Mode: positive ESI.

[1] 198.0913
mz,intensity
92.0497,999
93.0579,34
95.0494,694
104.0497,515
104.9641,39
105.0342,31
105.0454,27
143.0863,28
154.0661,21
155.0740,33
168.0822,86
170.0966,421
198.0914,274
Ion formula C13H12NO+; adduct and structure open. RT 9.1 min.
Fragment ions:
92.0497: C6H6N+ loss of C7H6O
95.0494: C6H7O+ loss of C7H5N
104.0497: C7H6N+ loss of C6H6O
170.0966: C12H12N+ loss of CO
198.0914: precursor

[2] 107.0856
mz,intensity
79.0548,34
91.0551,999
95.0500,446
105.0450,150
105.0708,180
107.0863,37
Ion formula C8H11+; adduct and structure open. RT 9.1 min.
Possible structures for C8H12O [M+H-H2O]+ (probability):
2,5-dimethylcyclohexa-2,4-dien-1-ol, CC1=CC=C(C)C(O)C1 (0.07)
1,5-dimethylcyclohexa-2,4-dien-1-ol, CC1=CC=CC(C)(O)C1 (0.06)
1,4-dimethylcyclohexa-2,4-dien-1-ol, CC1=CCC(C)(O)C=C1 (0.05)
something else (0.82)
Fragment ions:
91.0551: C7H7+ loss of CH4
107.0863: precursor

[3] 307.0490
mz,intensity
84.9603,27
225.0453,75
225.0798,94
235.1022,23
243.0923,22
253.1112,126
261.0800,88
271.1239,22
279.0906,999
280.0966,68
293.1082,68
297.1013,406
No confident match or formula. RT 9.2 min.

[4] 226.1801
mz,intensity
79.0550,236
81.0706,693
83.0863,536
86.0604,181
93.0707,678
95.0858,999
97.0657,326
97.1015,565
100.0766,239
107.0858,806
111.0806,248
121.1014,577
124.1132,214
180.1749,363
Ion formula C13H24NO2+; adduct and structure open. RT 9.2 min.
Fragment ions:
79.0550: C6H7+ loss of C7H17NO2
81.0706: C6H9+ loss of C7H15NO2
83.0863: C6H11+ loss of C7H13NO2
86.0604: C4H8NO+ loss of C9H16O
93.0707: C7H9+ loss of C6H15NO2
95.0858: C7H11+ loss of C6H13NO2
97.0657: C6H9O+ loss of C7H15NO
97.1015: C7H13+ loss of C6H11NO2
100.0766: C5H10NO+ loss of C8H14O
107.0858: C8H11+ loss of C5H13NO2
111.0806: C7H11O+ loss of C6H13NO
121.1014: C9H13+ loss of C4H11NO2
124.1132: C8H14N+ loss of C5H10O2
180.1749: C12H22N+ loss of CH2O2

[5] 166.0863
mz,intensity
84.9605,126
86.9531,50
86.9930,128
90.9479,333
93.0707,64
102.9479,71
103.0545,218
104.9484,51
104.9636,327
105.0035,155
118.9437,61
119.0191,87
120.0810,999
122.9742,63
C9H12NO2+; most likely C9H11NO2 as [M+H]+. No structure assigned. RT 9.2 min.
Fragment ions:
93.0707: C7H9+ loss of C2H3NO2
103.0545: C8H7+ loss of CH5NO2
120.0810: C8H10N+ loss of CH2O2

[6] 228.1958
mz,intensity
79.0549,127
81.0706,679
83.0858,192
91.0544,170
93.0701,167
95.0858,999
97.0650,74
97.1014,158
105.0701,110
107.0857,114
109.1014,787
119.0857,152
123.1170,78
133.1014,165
Ion formula C13H26NO2+; adduct and structure open. RT 9.3 min.
Fragment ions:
79.0549: C6H7+ loss of C7H19NO2
81.0706: C6H9+ loss of C7H17NO2
83.0858: C6H11+ loss of C7H15NO2
91.0544: C7H7+ loss of C6H19NO2
93.0701: C7H9+ loss of C6H17NO2
95.0858: C7H11+ loss of C6H15NO2
97.0650: C6H9O+ loss of C7H17NO
97.1014: C7H13+ loss of C6H13NO2
105.0701: C8H9+ loss of C5H17NO2
107.0857: C8H11+ loss of C5H15NO2
109.1014: C8H13+ loss of C5H13NO2
119.0857: C9H11+ loss of C4H15NO2
123.1170: C9H15+ loss of C4H11NO2
133.1014: C10H13+ loss of C3H13NO2

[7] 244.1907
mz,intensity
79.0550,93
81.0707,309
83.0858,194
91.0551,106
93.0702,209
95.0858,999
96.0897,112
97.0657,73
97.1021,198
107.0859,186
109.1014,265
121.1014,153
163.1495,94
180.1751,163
C13H26NO3+; most likely C13H25NO3 as [M+H]+. No structure assigned. RT 9.3 min.
Possible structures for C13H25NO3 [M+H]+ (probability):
13-amino-13-oxotridecanoic acid, NC(=O)CCCCCCCCCCCC(=O)O (in silico) (0.13)
something else (0.87)
Fragment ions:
79.0550: C6H7+ loss of C7H19NO3
81.0707: C6H9+ loss of C7H17NO3
83.0858: C6H11+ loss of C7H15NO3
91.0551: C7H7+ loss of C6H19NO3
93.0702: C7H9+ loss of C6H17NO3
95.0858: C7H11+ loss of C6H15NO3
97.0657: C6H9O+ loss of C7H17NO2
97.1021: C7H13+ loss of C6H13NO3
107.0859: C8H11+ loss of C5H15NO3
109.1014: C8H13+ loss of C5H13NO3
121.1014: C9H13+ loss of C4H13NO3
163.1495: C12H19+ loss of CH7NO3
180.1751: C12H22N+ loss of CH2O2 + H2O

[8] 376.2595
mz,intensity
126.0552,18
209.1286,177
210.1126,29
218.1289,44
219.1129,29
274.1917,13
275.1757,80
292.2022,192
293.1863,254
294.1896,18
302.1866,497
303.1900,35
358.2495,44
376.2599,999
Ion formula C21H34N3O3+; adduct and structure open. Likely class: Benzene and substituted derivatives. RT 9.5 min.
Fragment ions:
209.1286: C11H17N2O2+ loss of C10H17NO
210.1126: C11H16NO3+ loss of C10H18N2
218.1289: C12H16N3O+ loss of C9H18O2
219.1129: C12H15N2O2+ loss of C9H19NO
275.1757: C16H23N2O2+ loss of C5H11NO
292.2022: C16H26N3O2+ loss of C5H8O
293.1863: C16H25N2O3+ loss of C5H9N
302.1866: C17H24N3O2+ loss of C4H10O
358.2495: C21H32N3O2+ loss of H2O
376.2599: precursor

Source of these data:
Mass spectrometer: Thermo Fusion
Run type: standard
Material: metabolite standards
Study: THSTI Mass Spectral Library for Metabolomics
